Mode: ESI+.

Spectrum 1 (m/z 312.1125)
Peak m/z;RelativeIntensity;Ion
167.060;0.07;C11H7N2+
185.071;1.00;C11H9N2O+
213.066;0.38;
312.113;0.55;precursor
Ion C20H14N3O+, likely [M+H]+ of C20H13N3O; structure open. Elutes at 4.9 min.
Structure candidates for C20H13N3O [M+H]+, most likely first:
  (1H-Indol-3-yl)(9H-pyrido[3,4-b]indol-1-yl)methanone, O=C(c1c[nH]c2ccccc12)c1nccc2c1[nH]c1ccccc12, p=0.16
  Marinoquinoline F, O=C(c1c[nH]c2ccccc12)c1nc2ccccc2c2cc[nH]c12, p=0.10
  other, p=0.74

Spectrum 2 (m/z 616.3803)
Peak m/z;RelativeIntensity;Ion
86.097;0.10;C5H12N+
158.118;0.06;C8H16NO2+
172.133;0.76;C9H18NO2+
186.114;0.09;C9H16NO3+
186.149;1.00;C10H20NO2+
200.128;0.38;C10H18NO3+
214.144;0.43;C11H20NO3+
314.196;0.49;C16H28NO5+
328.212;0.57;C17H30NO5+
357.240;0.14;
371.255;0.11;C19H35N2O5+
385.233;0.07;C19H33N2O6+
399.250;0.08;C20H35N2O6+
570.376;0.05;C29H52N3O8+
Ion formula probably C30H54N3O10+. Elutes at 5.1 min.

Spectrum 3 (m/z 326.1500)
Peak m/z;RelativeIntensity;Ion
76.040;0.56;C2H6NO2+
81.070;0.10;C6H9+
83.086;0.06;C6H11+
95.086;0.12;C7H11+
97.101;0.06;C7H13+
109.101;0.06;C8H13+
121.101;0.07;C9H13+
135.117;0.05;C10H15+
149.133;0.04;
185.071;0.34;C11H9N2O+
212.082;0.05;C12H10N3O+
213.066;0.30;C12H9N2O2+
233.227;0.05;
251.237;0.05;
280.145;1.00;C17H18N3O+
326.150;0.31;precursor
Ion C18H20N3O3+, likely [M+H]+ of C18H19N3O3; structure open. Elutes at 4.9 min.

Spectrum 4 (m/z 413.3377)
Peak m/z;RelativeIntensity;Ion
112.076;1.00;C6H10NO+
129.102;0.09;C6H13N2O+
130.086;0.08;C6H12NO2+
154.086;0.07;C8H12NO2+
172.097;0.46;C8H14NO3+
189.123;0.55;C8H17N2O3+
395.326;0.06;C23H43N2O3+
413.340;0.07;precursor
Ion C23H45N2O4+, likely [M+H]+ of C23H44N2O4; structure open. Class: Carboxylic acids and derivatives. Elutes at 5.2 min.
Structure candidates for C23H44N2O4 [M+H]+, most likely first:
  CCCCCCCCCCCCCCC(=O)NCCCCC(NC(C)=O)C(=O)O (in silico), p=0.13
  other, p=0.87

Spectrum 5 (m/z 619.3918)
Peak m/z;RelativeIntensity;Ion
158.118;0.04;C8H16NO2+
172.133;1.00;C9H18NO2+
186.113;0.05;C9H16NO3+
200.128;0.60;C10H18NO3+
314.196;0.74;C16H28NO5+
357.239;0.27;C18H33N2O5+
385.234;0.21;C19H33N2O6+
485.286;0.05;C24H41N2O8+
556.360;0.11;C28H50N3O8+
Ion C29H55N4O10+, likely [M+NH4]+ of C29H51N3O10; structure open. Elutes at 5.0 min.

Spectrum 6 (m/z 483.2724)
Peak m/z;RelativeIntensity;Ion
81.070;0.11;C6H9+
83.086;0.05;C6H11+
95.086;0.09;C7H11+
98.984;0.08;H4O4P+
121.101;0.05;C9H13+
135.118;0.08;C10H15+
155.011;0.14;C3H8O5P+
184.074;0.09;
311.258;1.00;C19H35O3+
447.252;0.05;C22H40O7P+
Ion C22H44O9P+, likely [M+H]+ of C22H43O9P; structure open. Elutes at 4.9 min.

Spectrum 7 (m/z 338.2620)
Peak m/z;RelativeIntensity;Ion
91.054;0.87;C7H7+
210.222;0.06;C14H28N+
212.238;0.08;C14H30N+
246.198;0.26;C14H29ClN+
302.285;0.07;C21H36N+
338.262;1.00;precursor
The ion is C21H37ClN+. Elutes at 5.2 min.

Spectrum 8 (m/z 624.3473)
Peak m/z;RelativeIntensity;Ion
208.094;0.02;C9H15NNaO3+
222.074;0.03;C9H13NNaO4+
240.121;0.11;C10H19NNaO4+
308.147;0.05;
321.142;0.06;C14H22N2NaO5+
354.189;0.33;C16H29NNaO6+
425.226;0.44;C19H34N2NaO7+
525.279;0.47;C24H42N2NaO9+
624.347;1.00;precursor
Ion C29H51N3NaO10+, likely [M+Na]+ of C29H51N3O10; structure open. Class: Peptidomimetics. Elutes at 5.0 min.

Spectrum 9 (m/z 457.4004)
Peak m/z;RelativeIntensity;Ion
88.076;0.05;C4H10NO+
112.076;0.07;C6H10NO+
116.071;0.58;C5H10NO2+
158.081;0.22;C7H12NO3+
207.102;0.03;C12H15O3+
380.316;0.14;C23H42NO3+
398.327;0.25;C23H44NO4+
457.400;1.00;precursor
The ion is C26H53N2O4+. Elutes at 5.2 min.

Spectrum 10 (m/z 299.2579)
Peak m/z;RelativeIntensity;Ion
81.070;0.18;C6H9+
83.086;0.12;C6H11+
85.101;0.16;C6H13+
89.060;0.03;
95.086;0.27;C7H11+
97.101;0.08;C7H13+
103.076;0.02;C5H11O2+
109.101;0.14;C8H13+
111.117;0.05;C8H15+
123.117;0.08;C9H15+
125.132;0.02;C9H17+
137.132;0.04;C10H17+
151.148;0.02;C11H19+
243.232;0.09;C15H31O2+
299.258;1.00;precursor
The ion is C18H35O3+. Elutes at 4.9 min.

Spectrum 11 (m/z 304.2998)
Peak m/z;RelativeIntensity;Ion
91.054;0.53;C7H7+
136.112;0.37;C9H14N+
212.237;0.14;C14H30N+
304.300;1.00;precursor
Ion C21H38N+, likely [M]+ of C21H38N; structure open. Class: Benzene and substituted derivatives. Elutes at 5.1 min.
Structure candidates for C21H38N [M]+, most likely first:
  Benzododecinium, CCCCCCCCCCCC[N+](C)(C)Cc1ccccc1, p=0.30
  benzyl-dodecan-2-yl-dimethylazanium, CCCCCCCCCCC(C)[N+](C)(C)Cc1ccccc1, p=0.05
  other, p=0.65

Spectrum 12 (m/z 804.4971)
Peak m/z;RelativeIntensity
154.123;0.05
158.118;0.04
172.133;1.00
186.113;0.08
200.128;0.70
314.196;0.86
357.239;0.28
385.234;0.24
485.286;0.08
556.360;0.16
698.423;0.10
Unassigned. Elutes at 5.3 min.

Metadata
Organism: Bacillus cereus
Mass spectrometer: Q Exactive
Preparation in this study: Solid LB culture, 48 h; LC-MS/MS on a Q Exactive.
Sample: strain: AH187; time: 48 h; genotype: tasA mutant; medium: LB agar
Project: Baccereus
